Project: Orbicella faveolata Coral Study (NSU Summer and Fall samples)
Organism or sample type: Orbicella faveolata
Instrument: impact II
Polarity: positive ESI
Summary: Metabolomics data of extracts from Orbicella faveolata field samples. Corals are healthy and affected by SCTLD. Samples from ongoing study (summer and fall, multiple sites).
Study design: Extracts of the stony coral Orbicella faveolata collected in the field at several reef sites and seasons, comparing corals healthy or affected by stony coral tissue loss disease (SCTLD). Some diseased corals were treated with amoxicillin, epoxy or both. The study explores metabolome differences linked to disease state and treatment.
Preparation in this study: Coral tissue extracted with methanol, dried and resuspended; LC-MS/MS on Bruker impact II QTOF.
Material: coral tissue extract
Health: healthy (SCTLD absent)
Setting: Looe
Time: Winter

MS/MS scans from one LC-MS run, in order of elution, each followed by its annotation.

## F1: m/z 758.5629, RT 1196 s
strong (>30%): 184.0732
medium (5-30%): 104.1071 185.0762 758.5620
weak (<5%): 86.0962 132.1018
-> No annotation.

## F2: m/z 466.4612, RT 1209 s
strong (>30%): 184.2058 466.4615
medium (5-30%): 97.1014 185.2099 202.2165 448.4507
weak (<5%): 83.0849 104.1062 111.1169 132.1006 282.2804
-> Composition C30H60NO2+; not identified further. Class: Fatty Acyls. Estimated probability 0.99.

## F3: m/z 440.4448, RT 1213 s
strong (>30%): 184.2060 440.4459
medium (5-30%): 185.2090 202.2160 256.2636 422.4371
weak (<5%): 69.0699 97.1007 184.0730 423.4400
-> Ion C28H58NO2+, likely [M+H]+ of C28H57NO2; structure open. Estimated probability 0.95.

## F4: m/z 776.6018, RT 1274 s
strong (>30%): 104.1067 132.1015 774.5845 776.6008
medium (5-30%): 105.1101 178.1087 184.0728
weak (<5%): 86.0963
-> Main product ions: 132.1015 C6H14NO2+, 104.1067 C5H14NO+, 86.0963 C5H12N+. Ion formula probably C46H82NO8+.

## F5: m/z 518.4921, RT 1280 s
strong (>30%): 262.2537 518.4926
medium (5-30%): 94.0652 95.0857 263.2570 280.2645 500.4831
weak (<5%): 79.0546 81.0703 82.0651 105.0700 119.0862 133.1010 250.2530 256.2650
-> Composition C34H64NO2+; not identified further. Class: Sphingolipids. Estimated probability 1.00.

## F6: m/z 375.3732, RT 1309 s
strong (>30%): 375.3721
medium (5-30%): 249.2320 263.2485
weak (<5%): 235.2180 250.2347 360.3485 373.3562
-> Ion formula probably C25H47N2+. Estimated probability 0.75.

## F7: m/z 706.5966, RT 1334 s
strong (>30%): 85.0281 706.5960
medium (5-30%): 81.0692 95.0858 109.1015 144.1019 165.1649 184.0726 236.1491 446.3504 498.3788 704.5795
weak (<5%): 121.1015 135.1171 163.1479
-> Ion formula probably C43H80NO6+. Estimated probability 0.57.

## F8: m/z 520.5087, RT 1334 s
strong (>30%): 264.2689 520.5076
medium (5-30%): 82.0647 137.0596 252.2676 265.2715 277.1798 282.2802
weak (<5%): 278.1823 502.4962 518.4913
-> Lipid: Cer 18:1;O2/16:0 (C34H67NO3, [M+H-H2O]+). Double-bond positions are not determined.

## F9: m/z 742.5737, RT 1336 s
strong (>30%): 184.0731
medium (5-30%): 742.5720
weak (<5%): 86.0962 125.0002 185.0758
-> [M+H]+ of PC O-34:3, C42H80NO7P (rule-based lipid annotation). Sum composition; the individual chains are not resolved.

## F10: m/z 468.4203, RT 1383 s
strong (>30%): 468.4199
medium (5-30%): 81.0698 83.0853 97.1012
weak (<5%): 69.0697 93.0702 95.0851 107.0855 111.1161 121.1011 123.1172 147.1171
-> Peaks explained: 97.1012 C7H13+, 93.0702 C7H9+, 83.0853 C6H11+, 81.0698 C6H9+. C32H54NO+ fits the precursor and fragments; [M+H]+ of C32H53NO. Structure not assigned.

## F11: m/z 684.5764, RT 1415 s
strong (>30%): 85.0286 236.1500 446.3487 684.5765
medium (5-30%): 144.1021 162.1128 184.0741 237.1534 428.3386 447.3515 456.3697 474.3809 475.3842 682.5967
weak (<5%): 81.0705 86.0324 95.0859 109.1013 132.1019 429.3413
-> Level 3: DGTS 30:0 | C40H77NO7 | [M+H]+. Only the total of carbons and double bonds is known.
